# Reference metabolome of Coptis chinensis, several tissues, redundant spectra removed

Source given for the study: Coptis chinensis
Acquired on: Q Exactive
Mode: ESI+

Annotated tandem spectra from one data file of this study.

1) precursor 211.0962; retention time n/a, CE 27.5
m/z:69.0343 relInt:100 annotation:C4H5O+ (C7H10O3 lost) / m/z:211.0959 relInt:88 annotation:C11H15O4+ (precursor) / m/z:109.0652 relInt:63 annotation:C7H9O+ (C4H6O3 lost) / m/z:95.0497 relInt:63 annotation:C6H7O+ (C5H8O3 lost) / m/z:111.0444 relInt:56 annotation:C6H7O2+ (C5H8O2 lost) / m/z:81.0342 relInt:48 annotation:C5H5O+ (C6H10O3 lost) / m/z:123.0443 relInt:44 annotation:C7H7O2+ (C4H8O2 lost) / m/z:121.0651 relInt:43 annotation:C8H9O+ (C3H6O3 lost) / m/z:93.0704 relInt:39 annotation:C7H9+ (C4H6O4 lost) / m/z:119.0857 relInt:38 annotation:C9H11+ (C2H4O4 lost) / m/z:113.0601 relInt:36 annotation:C6H9O2+ (C5H6O2 lost) / m/z:105.0705 relInt:35 annotation:C8H9+ (C3H6O4 lost) / m/z:91.0549 relInt:34 annotation:C7H7+ (C4H8O4 lost) / m/z:151.0753 relInt:32 annotation:C9H11O2+ (C2H4O2 lost).
Which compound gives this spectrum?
Ion formula C11H15O4+; adduct and structure open.

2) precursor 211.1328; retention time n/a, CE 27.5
m/z:81.0343 relInt:100 annotation:C5H5O+ (C7H14O2 lost) / m/z:81.0706 relInt:56 annotation:C6H9+ (C6H10O3 lost) / m/z:193.1226 relInt:53 annotation:C12H17O2+ (H2O lost) / m/z:95.0861 relInt:52 annotation:C7H11+ (C5H8O3 lost) / m/z:83.0863 relInt:51 annotation:C6H11+ (C6H8O3 lost) / m/z:83.0498 relInt:49 annotation:C5H7O+ (C7H12O2 lost) / m/z:67.0551 relInt:41 annotation:C5H7+ (C7H12O3 lost) / m/z:55.0552 relInt:40 annotation:C4H7+ (C8H12O3 lost) / m/z:91.0548 relInt:39 annotation:C7H7+ (C5H12O3 lost) / m/z:95.0498 relInt:38 annotation:C6H7O+ (C6H12O2 lost) / m/z:79.0550 relInt:35 annotation:C6H7+ (C6H12O3 lost) / m/z:119.0860 relInt:34 annotation:C9H11+ (C3H8O3 lost) / m/z:105.0703 relInt:29 annotation:C8H9+ (C4H10O3 lost) / m/z:93.0704 relInt:28 annotation:C7H9+ (C5H10O3 lost).
Annotation?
Ion formula C12H19O3+; adduct and structure open.
Structure candidates for C12H18O3 [M+H]+, most likely first: 2-furan-octanoic acid, O=C(O)CCCCCCCc1ccco1, p=0.26 | none of these, p=0.74

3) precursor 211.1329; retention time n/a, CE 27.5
m/z:81.0342 relInt:100 annotation:C5H5O+ (C7H14O2 lost) / m/z:193.1224 relInt:50 annotation:C12H17O2+ (H2O lost) / m/z:83.0498 relInt:45 annotation:C5H7O+ (C7H12O2 lost) / m/z:83.0862 relInt:36 annotation:C6H11+ (C6H8O3 lost) / m/z:81.0706 relInt:35 annotation:C6H9+ (C6H10O3 lost) / m/z:95.0497 relInt:34 annotation:C6H7O+ (C6H12O2 lost) / m/z:211.1327 relInt:29 annotation:C12H19O3+ (precursor) / m/z:91.0548 relInt:28 annotation:C7H7+ (C5H12O3 lost) / m/z:55.0552 relInt:27 annotation:C4H7+ (C8H12O3 lost) / m/z:79.0550 relInt:25 annotation:C6H7+ (C6H12O3 lost) / m/z:67.0551 relInt:24 annotation:C5H7+ (C7H12O3 lost) / m/z:119.0858 relInt:23 annotation:C9H11+ (C3H8O3 lost) / m/z:105.0703 relInt:22 annotation:C8H9+ (C4H10O3 lost) / m/z:175.1117 relInt:21 annotation:C12H15O+ (2 H2O lost).
What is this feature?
Ion formula C12H19O3+; adduct and structure open.

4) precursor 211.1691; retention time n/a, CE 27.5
m/z:109.1016 relInt:100 annotation:C8H13+ (C5H10O2 lost) / m/z:135.1170 relInt:69 annotation:C10H15+ (C3H8O2 lost) / m/z:95.0860 relInt:34 annotation:C7H11+ (C6H12O2 lost) / m/z:107.0860 relInt:21 annotation:C8H11+ (C5H12O2 lost) / m/z:175.1482 relInt:21 annotation:C13H19+ (2 H2O lost) / m/z:81.0706 relInt:20 annotation:C6H9+ (C7H14O2 lost) / m/z:193.1587 relInt:19 annotation:C13H21O+ (H2O lost) / m/z:137.0961 relInt:19 annotation:C9H13O+ (C4H10O lost) / m/z:133.1012 relInt:18 annotation:C10H13+ (C3H10O2 lost) / m/z:119.0857 relInt:17 / m/z:123.0807 relInt:15 annotation:C8H11O+ (C5H12O lost) / m/z:151.1482 relInt:15 annotation:C11H19+ (C2H4O2 lost) / m/z:67.0551 relInt:14 annotation:C5H7+ (C8H16O2 lost) / m/z:69.0707 relInt:12 annotation:C5H9+ (C8H14O2 lost).
Annotation?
Ion formula C13H23O2+; adduct and structure open.

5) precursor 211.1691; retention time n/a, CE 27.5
m/z:109.1016 relInt:100 annotation:C8H13+ (C5H10O2 lost) / m/z:135.1170 relInt:69 annotation:C10H15+ (C3H8O2 lost) / m/z:95.0860 relInt:34 annotation:C7H11+ (C6H12O2 lost) / m/z:107.0860 relInt:21 annotation:C8H11+ (C5H12O2 lost) / m/z:175.1482 relInt:21 annotation:C13H19+ (2 H2O lost) / m/z:81.0706 relInt:20 annotation:C6H9+ (C7H14O2 lost) / m/z:193.1587 relInt:19 annotation:C13H21O+ (H2O lost) / m/z:137.0961 relInt:19 annotation:C9H13O+ (C4H10O lost) / m/z:133.1012 relInt:18 annotation:C10H13+ (C3H10O2 lost) / m/z:119.0857 relInt:17 / m/z:123.0807 relInt:15 annotation:C8H11O+ (C5H12O lost) / m/z:151.1482 relInt:15 annotation:C11H19+ (C2H4O2 lost) / m/z:67.0551 relInt:14 annotation:C5H7+ (C8H16O2 lost) / m/z:69.0707 relInt:12 annotation:C5H9+ (C8H14O2 lost).
Best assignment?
Ion formula C13H23O2+; adduct and structure open.

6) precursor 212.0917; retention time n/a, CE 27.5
m/z:166.0862 relInt:100 annotation:C9H12NO2+ (CH2O2 lost) / m/z:212.0916 relInt:83 annotation:C10H14NO4+ (precursor) / m/z:194.0809 relInt:30 annotation:C10H12NO3+ (H2O lost) / m/z:137.0836 relInt:21 annotation:C8H11NO+• / m/z:98.0606 relInt:21 annotation:C5H8NO+ (C5H6O3 lost) / m/z:97.0288 relInt:16 annotation:C5H5O2+ (C5H9NO2 lost) / m/z:86.0606 relInt:9 annotation:C4H8NO+ (C6H6O3 lost) / m/z:176.0706 relInt:9 annotation:C10H10NO2+ (2 H2O lost) / m/z:162.0547 relInt:7 annotation:C9H8NO2+ (CH6O2 lost) / m/z:183.0650 relInt:7 annotation:C9H11O4+ (CH3N lost) / m/z:152.0708 relInt:6 annotation:C8H10NO2+ (C2H4O2 lost) / m/z:148.0756 relInt:6 annotation:C9H10NO+ (CH2O2 + H2O lost) / m/z:70.0657 relInt:5 annotation:C4H8N+ (C6H6O4 lost) / m/z:182.0804 relInt:4 annotation:C9H12NO3+ (CH2O lost).
Annotation?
Ion formula C10H14NO4+; adduct and structure open.

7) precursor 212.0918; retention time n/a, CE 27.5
m/z:194.0813 relInt:100 annotation:C10H12NO3+ (H2O lost) / m/z:212.0915 relInt:64 annotation:C10H14NO4+ (precursor) / m/z:166.0863 relInt:56 annotation:C9H12NO2+ (CH2O2 lost) / m/z:153.0547 relInt:52 annotation:C8H9O3+ (C2H5NO lost) / m/z:149.0598 relInt:41 annotation:C9H9O2+ (CH5NO2 lost) / m/z:109.0765 relInt:30 / m/z:98.0607 relInt:24 annotation:C5H8NO+ (C5H6O3 lost) / m/z:97.0290 relInt:23 annotation:C5H5O2+ (C5H9NO2 lost) / m/z:188.9845 relInt:22 / m/z:152.0706 relInt:19 annotation:C8H10NO2+ (C2H4O2 lost) / m/z:195.0624 relInt:18 / m/z:186.9686 relInt:15 / m/z:125.0597 relInt:13 annotation:C7H9O2+ (C3H5NO2 lost) / m/z:158.9736 relInt:12.
Best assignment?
Ion formula C10H14NO4+; adduct and structure open.

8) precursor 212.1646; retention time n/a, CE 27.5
m/z:212.1647 relInt:100 annotation:C12H22NO2+ (precursor) / m/z:166.1590 relInt:80 annotation:C11H20N+ (CH2O2 lost) / m/z:149.1326 relInt:65 annotation:C11H17+ (CH5NO2 lost) / m/z:83.0862 relInt:58 annotation:C6H11+ (C6H11NO2 lost) / m/z:69.0708 relInt:52 annotation:C5H9+ (C7H13NO2 lost) / m/z:81.0706 relInt:41 annotation:C6H9+ (C6H13NO2 lost) / m/z:93.0705 relInt:34 annotation:C7H9+ (C5H13NO2 lost) / m/z:107.0861 relInt:25 annotation:C8H11+ (C4H11NO2 lost) / m/z:67.0551 relInt:21 annotation:C5H7+ (C7H15NO2 lost) / m/z:97.0654 relInt:20 annotation:C6H9O+ (C6H13NO lost) / m/z:167.1432 relInt:19 annotation:C11H19O+ (CH3NO lost) / m/z:55.0553 relInt:19 / m/z:95.0861 relInt:18 annotation:C7H11+ (C5H11NO2 lost) / m/z:184.1700 relInt:17.
Identity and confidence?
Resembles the [M+H-H2O]+ spectrum of Dodecanedioic acid (O=C(O)CCCCCCCCCCC(=O)O, m/z 213.1485); the precursor differs by +HN -O. Ion formula C12H22NO2+. Probably O replaced by NH (such as acid to amide); the site is not known. The scaffold is a hypothesis.

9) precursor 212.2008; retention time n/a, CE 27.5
m/z:212.2008 relInt:100 annotation:C13H26NO+ (precursor) / m/z:69.0708 relInt:86 annotation:C5H9+ (C8H17NO lost) / m/z:83.0863 relInt:65 annotation:C6H11+ (C7H15NO lost) / m/z:97.1015 relInt:58 annotation:C7H13+ (C6H13NO lost) / m/z:177.1638 relInt:53 annotation:C13H21+ (H2O + NH3 lost) / m/z:55.0552 relInt:48 annotation:C4H7+ (C9H19NO lost) / m/z:121.1015 relInt:41 / m/z:81.0705 relInt:36 annotation:C6H9+ (C7H17NO lost) / m/z:135.1170 relInt:32 annotation:C10H15+ (C3H11NO lost) / m/z:195.1746 relInt:31 annotation:C13H23O+ (NH3 lost) / m/z:95.0859 relInt:30 annotation:C7H11+ (C6H15NO lost) / m/z:57.0707 relInt:30 annotation:C4H9+ (C9H17NO lost) / m/z:86.0607 relInt:30 annotation:C4H8NO+ (C9H18 lost) / m/z:114.0917 relInt:27 annotation:C6H12NO+ (C7H14 lost).
Identity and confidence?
Ion formula C13H26NO+; adduct and structure open.

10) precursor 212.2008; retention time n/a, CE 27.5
m/z:212.2009 relInt:100 annotation:C13H26NO+ (precursor) / m/z:97.1016 relInt:91 annotation:C7H13+ (C6H13NO lost) / m/z:69.0707 relInt:83 annotation:C5H9+ (C8H17NO lost) / m/z:177.1636 relInt:62 annotation:C13H21+ (H2O + NH3 lost) / m/z:83.0862 relInt:60 annotation:C6H11+ (C7H15NO lost) / m/z:55.0552 relInt:42 annotation:C4H7+ (C9H19NO lost) / m/z:57.0708 relInt:42 annotation:C4H9+ (C9H17NO lost) / m/z:121.1014 relInt:37 / m/z:95.0862 relInt:34 annotation:C7H11+ (C6H15NO lost) / m/z:100.0760 relInt:34 annotation:C5H10NO+ (C8H16 lost) / m/z:195.1743 relInt:33 annotation:C13H23O+ (NH3 lost) / m/z:135.1169 relInt:30 annotation:C10H15+ (C3H11NO lost) / m/z:114.0915 relInt:26 annotation:C6H12NO+ (C7H14 lost) / m/z:111.1171 relInt:26 annotation:C8H15+ (C5H11NO lost).
What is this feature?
Ion formula C13H26NO+; adduct and structure open.

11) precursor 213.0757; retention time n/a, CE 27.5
m/z:213.0757 relInt:100 annotation:C10H13O5+ (precursor) / m/z:185.0445 relInt:17 annotation:C8H9O5+ (C2H4 lost) / m/z:155.0703 relInt:9 annotation:C8H11O3+ (C2H2O2 lost) / m/z:167.0705 relInt:6 annotation:C9H11O3+ (CH2O2 lost) / m/z:119.0493 relInt:4 annotation:C8H7O+ (C2H6O4 lost) / m/z:70.0660 relInt:4 / m/z:91.0549 relInt:3 annotation:C7H7+ (C3H6O5 lost) / m/z:203.0548 relInt:3 / m/z:95.0498 relInt:2 annotation:C6H7O+ (C4H6O4 lost) / m/z:86.0970 relInt:2 / m/z:93.0703 relInt:2 annotation:C7H9+ (C3H4O5 lost) / m/z:67.0550 relInt:2 annotation:C5H7+ (C5H6O5 lost) / m/z:149.0595 relInt:2 annotation:C9H9O2+ (CH2O2 + H2O lost) / m/z:137.0598 relInt:2 annotation:C8H9O2+ (C2H4O3 lost).
Annotation?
Formula C10H12O5 ([M+H]+), rings plus double bonds: 5. No structure assigned.

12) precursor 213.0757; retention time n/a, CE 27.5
m/z:213.0757 relInt:100 annotation:C10H13O5+ (precursor) / m/z:195.0652 relInt:97 annotation:C10H11O4+ (H2O lost) / m/z:177.0546 relInt:52 annotation:C10H9O3+ (2 H2O lost) / m/z:125.0236 relInt:45 annotation:C6H5O3+ (C4H8O2 lost) / m/z:127.0391 relInt:42 annotation:C6H7O3+ (C4H6O2 lost) / m/z:153.0547 relInt:38 annotation:C8H9O3+ (C2H4O2 lost) / m/z:87.0446 relInt:32 annotation:C4H7O2+ (C6H6O3 lost) / m/z:71.0136 relInt:15 annotation:C3H3O2+ (C7H10O3 lost) / m/z:123.0443 relInt:15 annotation:C7H7O2+ (C3H6O3 lost) / m/z:167.0701 relInt:12 annotation:C9H11O3+ (CH2O2 lost) / m/z:139.0390 relInt:11 annotation:C7H7O3+ (C3H6O2 lost) / m/z:167.0340 relInt:11 annotation:C8H7O4+ (C2H6O lost) / m/z:97.0654 relInt:9 annotation:C6H9O+ (C4H4O4 lost) / m/z:97.0291 relInt:9 annotation:C5H5O2+ (C5H8O3 lost).
What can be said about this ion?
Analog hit: Agistatin D | CCC1CC=C2OC=CC(=O)C2(O)C1O | [M+H]+ | delta +1.9793 | +O -CH2. That gives C10H12O5 ([M+H]+). The formula is firmer than the structure.

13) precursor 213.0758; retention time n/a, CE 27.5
m/z:167.0339 relInt:100 annotation:C8H7O4+ (C2H6O lost) / m/z:73.0292 relInt:21 annotation:C3H5O2+ (C7H8O3 lost) / m/z:195.0656 relInt:21 annotation:C10H11O4+ (H2O lost) / m/z:141.0547 relInt:19 annotation:C7H9O3+ (C3H4O2 lost) / m/z:167.0704 relInt:9 annotation:C9H11O3+ (CH2O2 lost) / m/z:213.0771 relInt:8 annotation:C10H13O5+ (precursor) / m/z:109.0287 relInt:5 annotation:C6H5O2+ (C4H8O3 lost) / m/z:157.0497 relInt:4 annotation:C7H9O4+ (C3H4O lost) / m/z:195.0841 relInt:3 / m/z:126.0315 relInt:3 / m/z:165.0542 relInt:3 / m/z:153.0546 relInt:2 / m/z:70.0658 relInt:2 / m/z:135.0441 relInt:2.
Identity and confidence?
Ion C10H13O5+, likely [M+H]+ of C10H12O5; structure open. Class: Organooxygen compounds.
Structure candidates for C10H12O5 [M+H]+, most likely first: COc1cc(C(=O)CCO)cc(O)c1O (in silico), p=0.19 | 5-(1,3-dioxolan-2-yl)-3-methoxybenzene-1,2-diol, COc1cc(C2OCCO2)cc(O)c1O, p=0.06 | none of these, p=0.75

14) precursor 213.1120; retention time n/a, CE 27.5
m/z:167.0703 relInt:100 annotation:C9H11O3+ (C2H6O lost) / m/z:107.0496 relInt:45 annotation:C7H7O+ (C4H10O3 lost) / m/z:163.0753 relInt:28 annotation:C10H11O2+ (CH6O2 lost) / m/z:135.0806 relInt:15 annotation:C9H11O+ (C2H6O3 lost) / m/z:195.1019 relInt:15 annotation:C11H15O3+ (H2O lost) / m/z:151.0392 relInt:8 annotation:C8H7O3+ (C3H10O lost) / m/z:125.0602 relInt:7 annotation:C7H9O2+ (C4H8O2 lost) / m/z:165.0547 relInt:4 annotation:C9H9O3+ (C2H8O lost) / m/z:103.0547 relInt:4 / m/z:79.0549 relInt:4 / m/z:105.0702 relInt:3 / m/z:154.0627 relInt:3 / m/z:213.1114 relInt:3 annotation:C11H17O4+ (precursor) / m/z:180.0782 relInt:3.
Annotation?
Ion formula C11H17O4+; adduct and structure open. Class: Phenols.

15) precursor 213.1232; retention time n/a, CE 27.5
m/z:177.1022 relInt:100 annotation:C10H13N2O+ (2 H2O lost) / m/z:213.1233 relInt:90 annotation:C10H17N2O3+ (precursor) / m/z:135.0917 relInt:63 annotation:C8H11N2+ (C2H6O3 lost) / m/z:149.1074 relInt:50 annotation:C9H13N2+ (CH2O2 + H2O lost) / m/z:195.1128 relInt:46 annotation:C10H15N2O2+ (H2O lost) / m/z:140.0468 relInt:29 annotation:C7H8O3+• / m/z:155.0702 relInt:21 annotation:C8H11O3+ (C2H6N2 lost) / m/z:163.0388 relInt:19 / m/z:107.0495 relInt:18 annotation:C7H7O+ (C3H10N2O2 lost) / m/z:151.0863 relInt:12 annotation:C8H11N2O+ (C2H6O2 lost) / m/z:147.0919 relInt:10 annotation:C9H11N2+ (CH6O3 lost) / m/z:123.0916 relInt:10 annotation:C7H11N2+ (C3H6O3 lost) / m/z:61.0293 relInt:8 annotation:C2H5O2+ (C8H12N2O lost) / m/z:167.0699 relInt:8 annotation:C9H11O3+ (CH6N2 lost).
What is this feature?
Ion formula C10H17N2O3+; adduct and structure open.

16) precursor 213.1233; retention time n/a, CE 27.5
m/z:177.1023 relInt:100 annotation:C10H13N2O+ (2 H2O lost) / m/z:213.1234 relInt:92 annotation:C10H17N2O3+ (precursor) / m/z:135.0918 relInt:63 annotation:C8H11N2+ (C2H6O3 lost) / m/z:195.1130 relInt:50 annotation:C10H15N2O2+ (H2O lost) / m/z:149.1074 relInt:49 annotation:C9H13N2+ (CH2O2 + H2O lost) / m/z:167.0339 relInt:39 / m/z:123.0921 relInt:12 annotation:C7H11N2+ (C3H6O3 lost) / m/z:73.0292 relInt:12 annotation:C3H5O2+ (C7H12N2O lost) / m/z:165.1023 relInt:10 annotation:C9H13N2O+ (CH4O2 lost) / m/z:147.0917 relInt:9 annotation:C9H11N2+ (CH6O3 lost) / m/z:70.0658 relInt:9 annotation:C4H8N+ (C6H9NO3 lost) / m/z:141.0547 relInt:8 annotation:C7H9O3+ (C3H8N2 lost) / m/z:151.0867 relInt:8 annotation:C8H11N2O+ (C2H6O2 lost) / m/z:195.0650 relInt:8.
What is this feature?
Ion C10H17N2O3+, likely [M+H]+ of C10H16N2O3; structure open.
Structure candidates for C10H16N2O3 [M+H]+, most likely first: Cc1cnc(C)c(CC(O)C(O)CO)n1 (in silico), p=0.08 | 4-(5,6-dimethylpyrazin-2-yl)butane-1,2,3-triol, Cc1ncc(CC(O)C(O)CO)nc1C, p=0.07 | Cc1cnc(CC(O)C(O)CO)c(C)n1 (in silico), p=0.04 | none of these, p=0.81

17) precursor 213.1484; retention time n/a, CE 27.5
m/z:81.0706 relInt:100 annotation:C6H9+ (C6H12O3 lost) / m/z:67.0551 relInt:69 annotation:C5H7+ (C7H14O3 lost) / m/z:93.0704 relInt:62 annotation:C7H9+ (C5H12O3 lost) / m/z:107.0860 relInt:39 annotation:C8H11+ (C4H10O3 lost) / m/z:79.0550 relInt:36 annotation:C6H7+ (C6H14O3 lost) / m/z:95.0861 relInt:29 annotation:C7H11+ (C5H10O3 lost) / m/z:149.1324 relInt:28 annotation:C11H17+ (CH2O2 + H2O lost) / m/z:69.0707 relInt:26 annotation:C5H9+ (C7H12O3 lost) / m/z:133.1013 relInt:25 annotation:C10H13+ (C2H8O3 lost) / m/z:91.0548 relInt:23 annotation:C7H7+ (C5H14O3 lost) / m/z:83.0862 relInt:22 annotation:C6H11+ (C6H10O3 lost) / m/z:159.1169 relInt:20 annotation:C12H15+ (3 H2O lost) / m/z:135.1169 relInt:20 annotation:C10H15+ (C2H6O3 lost) / m/z:55.0552 relInt:16 annotation:C4H7+ (C8H14O3 lost).
Annotation?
Ion formula C12H21O3+; adduct and structure open.
Structure candidates for C12H22O4 [M+H-H2O]+, most likely first: Dodecanedioic acid, O=C(O)CCCCCCCCCCC(=O)O, p=0.13 | none of these, p=0.87

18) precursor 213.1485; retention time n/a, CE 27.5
m/z:81.0706 relInt:100 annotation:C6H9+ (C6H12O3 lost) / m/z:67.0551 relInt:69 annotation:C5H7+ (C7H14O3 lost) / m/z:93.0705 relInt:60 annotation:C7H9+ (C5H12O3 lost) / m/z:79.0550 relInt:38 annotation:C6H7+ (C6H14O3 lost) / m/z:95.0861 relInt:38 annotation:C7H11+ (C5H10O3 lost) / m/z:107.0861 relInt:36 annotation:C8H11+ (C4H10O3 lost) / m/z:149.1326 relInt:29 annotation:C11H17+ (CH2O2 + H2O lost) / m/z:69.0707 relInt:26 annotation:C5H9+ (C7H12O3 lost) / m/z:133.1013 relInt:25 annotation:C10H13+ (C2H8O3 lost) / m/z:83.0862 relInt:24 annotation:C6H11+ (C6H10O3 lost) / m/z:91.0547 relInt:22 annotation:C7H7+ (C5H14O3 lost) / m/z:195.1382 relInt:21 annotation:C12H19O2+ (H2O lost) / m/z:135.1168 relInt:20 annotation:C10H15+ (C2H6O3 lost) / m/z:121.1013 relInt:16 annotation:C9H13+ (C3H8O3 lost).
Annotation?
Ion formula C12H21O3+; adduct and structure open.
Structure candidates for C12H22O4 [M+H-H2O]+, most likely first: Dodecanedioic acid, O=C(O)CCCCCCCCCCC(=O)O, p=0.13 | none of these, p=0.87

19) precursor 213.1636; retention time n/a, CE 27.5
m/z:213.1638 relInt:100 annotation:C16H21+ (precursor) / m/z:157.1012 relInt:23 annotation:C12H13+ (C4H8 lost) / m/z:171.1167 relInt:22 annotation:C13H15+ (C3H6 lost) / m/z:143.0856 relInt:9 annotation:C11H11+ (C5H10 lost) / m/z:145.1012 relInt:8 annotation:C11H13+ (C5H8 lost) / m/z:105.0704 relInt:7 annotation:C8H9+ (C8H12 lost) / m/z:131.0855 relInt:6 annotation:C10H11+ (C6H10 lost) / m/z:129.0703 relInt:6 annotation:C10H9+ (C6H12 lost) / m/z:185.1328 relInt:6 annotation:C14H17+ (C2H4 lost) / m/z:81.0708 relInt:6 annotation:C6H9+ (C10H12 lost) / m/z:93.0704 relInt:5 annotation:C7H9+ (C9H12 lost) / m/z:119.0856 relInt:5 annotation:C9H11+ (C7H10 lost) / m/z:95.0859 relInt:4 annotation:C7H11+ (C9H10 lost) / m/z:133.1012 relInt:4 annotation:C10H13+ (C6H8 lost).
What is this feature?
Ion formula C16H21+; adduct and structure open.

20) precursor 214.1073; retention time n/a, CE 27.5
m/z:140.0707 relInt:100 annotation:C7H10NO2+ (C3H6O2 lost) / m/z:122.0602 relInt:60 annotation:C7H8NO+ (C3H8O3 lost) / m/z:214.1073 relInt:60 annotation:C10H16NO4+ (precursor) / m/z:136.0758 relInt:34 annotation:C8H10NO+ (C2H6O3 lost) / m/z:154.0862 relInt:27 annotation:C8H12NO2+ (C2H4O2 lost) / m/z:182.0812 relInt:23 annotation:C9H12NO3+ (CH4O lost) / m/z:196.0973 relInt:17 annotation:C10H14NO3+ (H2O lost) / m/z:110.0604 relInt:9 annotation:C6H8NO+ (C4H8O3 lost) / m/z:164.0702 relInt:8 annotation:C9H10NO2+ (CH6O2 lost) / m/z:94.0657 relInt:8 annotation:C6H8N+ (C4H8O4 lost) / m/z:108.0814 relInt:8 annotation:C7H10N+ (C3H6O4 lost) / m/z:93.0702 relInt:6 annotation:C7H9+ (C3H7NO4 lost) / m/z:168.1018 relInt:4 annotation:C9H14NO2+ (CH2O2 lost) / m/z:109.0655 relInt:4 annotation:C7H9O+ (C3H7NO3 lost).
Identity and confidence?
Ion C10H16NO4+, likely [M+H]+ of C10H15NO4; structure open.

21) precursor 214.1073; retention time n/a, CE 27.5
m/z:128.0707 relInt:100 annotation:C6H10NO2+ (C4H6O2 lost) / m/z:214.1073 relInt:21 annotation:C10H16NO4+ (precursor) / m/z:168.1018 relInt:17 annotation:C9H14NO2+ (CH2O2 lost) / m/z:100.0761 relInt:14 annotation:C5H10NO+ (C5H6O3 lost) / m/z:56.9657 relInt:3 / m/z:82.0660 relInt:2 / m/z:70.0659 relInt:2 / m/z:173.0123 relInt:1.
Identity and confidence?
Ion C10H16NO4+, likely [M+H]+ of C10H15NO4; structure open. Class: Carboxylic acids and derivatives.

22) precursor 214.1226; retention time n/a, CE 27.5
m/z:121.0651 relInt:100 annotation:C8H9O+ (C6H7N lost) / m/z:94.0657 relInt:51 annotation:C6H8N+ (C8H8O lost) / m/z:214.1227 relInt:31 annotation:C14H16NO+ (precursor) / m/z:70.0659 relInt:20 annotation:C4H8N+ (C10H8O lost) / m/z:93.0703 relInt:7 annotation:C7H9+ (C7H7NO lost) / m/z:130.0870 relInt:6 / m/z:112.0760 relInt:5 annotation:C6H10NO+ (C8H6 lost) / m/z:103.0549 relInt:5 annotation:C8H7+ (C6H9NO lost) / m/z:128.0708 relInt:4 / m/z:91.0549 relInt:3 / m/z:87.0448 relInt:1 / m/z:196.0975 relInt:1 / m/z:99.0446 relInt:1 / m/z:100.0765 relInt:1.
Best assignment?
Ion formula C14H16NO+; adduct and structure open.

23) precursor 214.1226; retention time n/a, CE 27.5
m/z:121.0651 relInt:100 annotation:C8H9O+ (C6H7N lost) / m/z:94.0657 relInt:51 annotation:C6H8N+ (C8H8O lost) / m/z:214.1227 relInt:31 annotation:C14H16NO+ (precursor) / m/z:70.0659 relInt:20 annotation:C4H8N+ (C10H8O lost) / m/z:93.0703 relInt:7 annotation:C7H9+ (C7H7NO lost) / m/z:130.0870 relInt:6 / m/z:112.0760 relInt:5 annotation:C6H10NO+ (C8H6 lost) / m/z:103.0549 relInt:5 annotation:C8H7+ (C6H9NO lost) / m/z:128.0708 relInt:4 / m/z:91.0549 relInt:3 / m/z:87.0448 relInt:1 / m/z:196.0975 relInt:1 / m/z:99.0446 relInt:1 / m/z:100.0765 relInt:1.
Which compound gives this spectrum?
Ion formula C14H16NO+; adduct and structure open.

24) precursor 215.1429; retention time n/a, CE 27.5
m/z:215.1435 relInt:100 annotation:C15H19O+ (precursor) / m/z:173.1325 relInt:71 annotation:C13H17+ (C2H2O lost) / m/z:172.1246 relInt:69 annotation:C13H16+• / m/z:157.1013 relInt:44 annotation:C12H13+ (C3H6O lost) / m/z:93.0706 relInt:28 annotation:C7H9+ (C8H10O lost) / m/z:81.0707 relInt:22 annotation:C6H9+ (C9H10O lost) / m/z:197.1328 relInt:21 annotation:C15H17+ (H2O lost) / m/z:171.1168 relInt:19 annotation:C13H15+ (C2H4O lost) / m/z:131.0856 relInt:9 annotation:C10H11+ (C5H8O lost) / m/z:200.1199 relInt:8 annotation:C14H16O+• / m/z:143.0857 relInt:8 annotation:C11H11+ (C4H8O lost) / m/z:107.0859 relInt:7 annotation:C8H11+ (C7H8O lost) / m/z:182.1092 relInt:7 annotation:C14H14+• / m/z:105.0702 relInt:6 annotation:C8H9+ (C7H10O lost).
Annotation?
Ion formula C15H19O+; adduct and structure open.

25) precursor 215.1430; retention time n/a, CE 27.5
m/z:215.1431 relInt:100 annotation:C15H19O+ (precursor) / m/z:131.0494 relInt:21 annotation:C9H7O+ (C6H12 lost) / m/z:187.1482 relInt:18 annotation:C14H19+ (CO lost) / m/z:105.0704 relInt:10 annotation:C8H9+ (C7H10O lost) / m/z:145.0649 relInt:8 annotation:C10H9O+ (C5H10 lost) / m/z:91.0548 relInt:8 annotation:C7H7+ (C8H12O lost) / m/z:131.0860 relInt:8 annotation:C10H11+ (C5H8O lost) / m/z:145.1017 relInt:8 annotation:C11H13+ (C4H6O lost) / m/z:117.0705 relInt:6 annotation:C9H9+ (C6H10O lost) / m/z:95.0864 relInt:6 annotation:C7H11+ (C8H8O lost) / m/z:81.0705 relInt:5 annotation:C6H9+ (C9H10O lost) / m/z:107.0497 relInt:5 annotation:C7H7O+ (C8H12 lost) / m/z:79.0549 relInt:5 annotation:C6H7+ (C9H12O lost) / m/z:155.0855 relInt:5 annotation:C12H11+ (C3H8O lost).
What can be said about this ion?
Ion formula C15H19O+; adduct and structure open.

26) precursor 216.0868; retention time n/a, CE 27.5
m/z:156.0656 relInt:100 annotation:C7H10NO3+ (C2H4O2 lost) / m/z:102.0555 relInt:36 annotation:C4H8NO2+ (C5H6O3 lost) / m/z:84.0451 relInt:30 annotation:C4H6NO+ (C5H8O4 lost) / m/z:216.0864 relInt:24 annotation:C9H14NO5+ (precursor) / m/z:118.0502 relInt:11 / m/z:100.0399 relInt:8 annotation:C4H6NO2+ (C5H8O3 lost) / m/z:84.0816 relInt:5 annotation:C5H10N+ (C4H4O5 lost) / m/z:99.0448 relInt:5 / m/z:198.1126 relInt:5 / m/z:72.0817 relInt:3 annotation:C4H10N+ (C5H4O5 lost) / m/z:73.0293 relInt:3 / m/z:170.0811 relInt:3 annotation:C8H12NO3+ (CH2O2 lost) / m/z:55.0190 relInt:3 / m/z:157.0860 relInt:3.
What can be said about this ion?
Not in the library, but it fragments like N-acetyl-dl-glutamic acid (CC(=O)NC(CCC(=O)O)C(=O)O) offset by +26.0157 = +C2H2. Ion C9H14NO5+, neutral C9H13NO5. Most simply C2H2 more (two carbons and a double bond), position undetermined. The scaffold is a hypothesis.

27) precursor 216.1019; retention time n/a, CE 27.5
m/z:121.0650 relInt:100 annotation:C8H9O+ (C5H5NO lost) / m/z:96.0449 relInt:22 annotation:C5H6NO+ (C8H8O lost) / m/z:216.1024 relInt:13 annotation:C13H14NO2+ (precursor) / m/z:93.0705 relInt:5 annotation:C7H9+ (C6H5NO2 lost) / m/z:98.0605 relInt:3 / m/z:103.0545 relInt:1 / m/z:91.0550 relInt:1.
What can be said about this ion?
Ion C13H14NO2+, likely [M+H]+ of C13H13NO2; structure open.

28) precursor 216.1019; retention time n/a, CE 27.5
m/z:121.0650 relInt:100 annotation:C8H9O+ (C5H5NO lost) / m/z:96.0449 relInt:22 annotation:C5H6NO+ (C8H8O lost) / m/z:216.1024 relInt:13 annotation:C13H14NO2+ (precursor) / m/z:93.0705 relInt:5 annotation:C7H9+ (C6H5NO2 lost) / m/z:98.0605 relInt:3 / m/z:103.0545 relInt:1 / m/z:91.0550 relInt:1.
Which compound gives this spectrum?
Ion C13H14NO2+, likely [M+H]+ of C13H13NO2; structure open.

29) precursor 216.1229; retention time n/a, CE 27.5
m/z:170.1175 relInt:100 annotation:C9H16NO2+ (CH2O2 lost) / m/z:84.0814 relInt:75 annotation:C5H10N+ (C5H8O4 lost) / m/z:216.1227 relInt:74 annotation:C10H18NO4+ (precursor) / m/z:130.0863 relInt:40 annotation:C6H12NO2+ (C4H6O2 lost) / m/z:142.0866 relInt:21 annotation:C7H12NO2+ (C3H6O2 lost) / m/z:102.0918 relInt:19 annotation:C5H12NO+ (C5H6O3 lost) / m/z:198.1125 relInt:17 annotation:C10H16NO3+ (H2O lost) / m/z:121.0651 relInt:10 annotation:C8H9O+ (C2H9NO3 lost) / m/z:175.0451 relInt:9 / m/z:87.0445 relInt:8 annotation:C4H7O2+ (C6H11NO2 lost) / m/z:70.0658 relInt:7 annotation:C4H8N+ (C6H10O4 lost) / m/z:86.0605 relInt:6 annotation:C4H8NO+ (C6H10O3 lost) / m/z:156.1019 relInt:6 annotation:C8H14NO2+ (C2H4O2 lost) / m/z:72.0812 relInt:5 annotation:C4H10N+ (C6H8O4 lost).
What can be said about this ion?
Ion C10H18NO4+, likely [M+H]+ of C10H17NO4; structure open.
Structure candidates for C10H17NO4 [M+H]+, most likely first: 3-methyl-2-(4-oxopentanoylamino)butanoic acid, CC(=O)CCC(=O)NC(C(=O)O)C(C)C, p=0.19 | CC(C)C(C(=O)O)N1CCCC1C(=O)O, p=0.07 | none of these, p=0.74

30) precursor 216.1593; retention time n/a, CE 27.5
m/z:198.1488 relInt:100 annotation:C11H20NO2+ (H2O lost) / m/z:135.1169 relInt:39 annotation:C10H15+ (CH7NO3 lost) / m/z:152.1434 relInt:27 annotation:C10H18N+ (CH2O2 + H2O lost) / m/z:69.0707 relInt:23 annotation:C5H9+ (C6H13NO3 lost) / m/z:153.1274 relInt:22 annotation:C10H17O+ (CH5NO2 lost) / m/z:107.0860 relInt:12 annotation:C8H11+ (C3H11NO3 lost) / m/z:93.0704 relInt:12 annotation:C7H9+ (C4H13NO3 lost) / m/z:97.0654 relInt:10 annotation:C6H9O+ (C5H13NO2 lost) / m/z:170.1537 relInt:10 annotation:C10H20NO+ (CH2O2 lost) / m/z:151.9408 relInt:8 / m/z:95.0862 relInt:7 annotation:C7H11+ (C4H11NO3 lost) / m/z:81.0705 relInt:7 annotation:C6H9+ (C5H13NO3 lost) / m/z:111.1170 relInt:7 annotation:C8H15+ (C3H7NO3 lost) / m/z:67.0551 relInt:6 annotation:C5H7+ (C6H15NO3 lost).
Identity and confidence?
Ion C11H22NO3+, likely [M+H]+ of C11H21NO3; structure open.
Structure candidates for C11H21NO3 [M+H]+, most likely first: 11-amino-11-oxoundecanoic acid, NC(=O)CCCCCCCCCC(=O)O (in silico), p=0.19 | 11-amino-2-oxoundecanoic acid, NCCCCCCCCCC(=O)C(=O)O, p=0.03 | none of these, p=0.78

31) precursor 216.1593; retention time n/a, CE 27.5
m/z:198.1489 relInt:100 annotation:C11H20NO2+ (H2O lost) / m/z:135.1170 relInt:39 annotation:C10H15+ (CH7NO3 lost) / m/z:152.1433 relInt:33 annotation:C10H18N+ (CH2O2 + H2O lost) / m/z:69.0707 relInt:26 annotation:C5H9+ (C6H13NO3 lost) / m/z:153.1275 relInt:21 annotation:C10H17O+ (CH5NO2 lost) / m/z:93.0704 relInt:13 annotation:C7H9+ (C4H13NO3 lost) / m/z:107.0859 relInt:13 annotation:C8H11+ (C3H11NO3 lost) / m/z:97.0654 relInt:11 annotation:C6H9O+ (C5H13NO2 lost) / m/z:170.1540 relInt:10 annotation:C10H20NO+ (CH2O2 lost) / m/z:81.0705 relInt:8 annotation:C6H9+ (C5H13NO3 lost) / m/z:100.0763 relInt:7 annotation:C5H10NO+ (C6H12O2 lost) / m/z:111.1171 relInt:7 annotation:C8H15+ (C3H7NO3 lost) / m/z:95.0860 relInt:7 annotation:C7H11+ (C4H11NO3 lost) / m/z:109.1016 relInt:6 annotation:C8H13+ (C3H9NO3 lost).
Best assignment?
Ion C11H22NO3+, likely [M+H]+ of C11H21NO3; structure open.
Structure candidates for C11H21NO3 [M+H]+, most likely first: 11-amino-11-oxoundecanoic acid, NC(=O)CCCCCCCCCC(=O)O (in silico), p=0.19 | 11-amino-2-oxoundecanoic acid, NCCCCCCCCCC(=O)C(=O)O, p=0.03 | none of these, p=0.78

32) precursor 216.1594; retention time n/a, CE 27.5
m/z:86.0971 relInt:100 annotation:C5H12N+ (C6H10O3 lost) / m/z:128.1071 relInt:58 annotation:C7H14NO+ (C4H8O2 lost) / m/z:170.1175 relInt:56 annotation:C9H16NO2+ (C2H6O lost) / m/z:121.0650 relInt:13 annotation:C8H9O+ (C3H13NO2 lost) / m/z:174.1489 relInt:11 annotation:C9H20NO2+ (C2H2O lost) / m/z:216.1592 relInt:3 annotation:C11H22NO3+ (precursor) / m/z:188.1074 relInt:2.
Identity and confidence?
[M+H]+ of C11H21NO3: Ethyl 3-(N-butylacetamido)propionate, CCCCN(CCC(=O)OCC)C(C)=O. Class: Carboxylic acids and derivatives.
Structure candidates for C11H21NO3 [M+H]+, most likely first: Ethyl 3-(N-butylacetamido)propionate, CCCCN(CCC(=O)OCC)C(C)=O, p=0.96 | none of these, p=0.04

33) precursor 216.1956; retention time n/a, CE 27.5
m/z:83.0862 relInt:100 annotation:C6H11+ (C6H15NO2 lost) / m/z:163.1481 relInt:96 annotation:C12H19+ (2 H2O + NH3 lost) / m/z:97.1017 relInt:71 annotation:C7H13+ (C5H13NO2 lost) / m/z:69.0707 relInt:59 annotation:C5H9+ (C7H17NO2 lost) / m/z:181.1585 relInt:57 annotation:C12H21O+ (H2O + NH3 lost) / m/z:107.0859 relInt:54 annotation:C8H11+ (C4H15NO2 lost) / m/z:55.0552 relInt:45 annotation:C4H7+ (C8H19NO2 lost) / m/z:81.0706 relInt:45 annotation:C6H9+ (C6H17NO2 lost) / m/z:121.1013 relInt:37 annotation:C9H13+ (C3H13NO2 lost) / m/z:111.0806 relInt:33 annotation:C7H11O+ (C5H15NO lost) / m/z:95.0860 relInt:33 annotation:C7H11+ (C5H15NO2 lost) / m/z:97.0654 relInt:32 annotation:C6H9O+ (C6H17NO lost) / m/z:57.0709 relInt:25 annotation:C4H9+ (C8H17NO2 lost) / m/z:198.1852 relInt:22 annotation:C12H24NO+ (H2O lost).
Identity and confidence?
Ion formula C12H26NO2+; adduct and structure open. Class: Fatty Acyls.
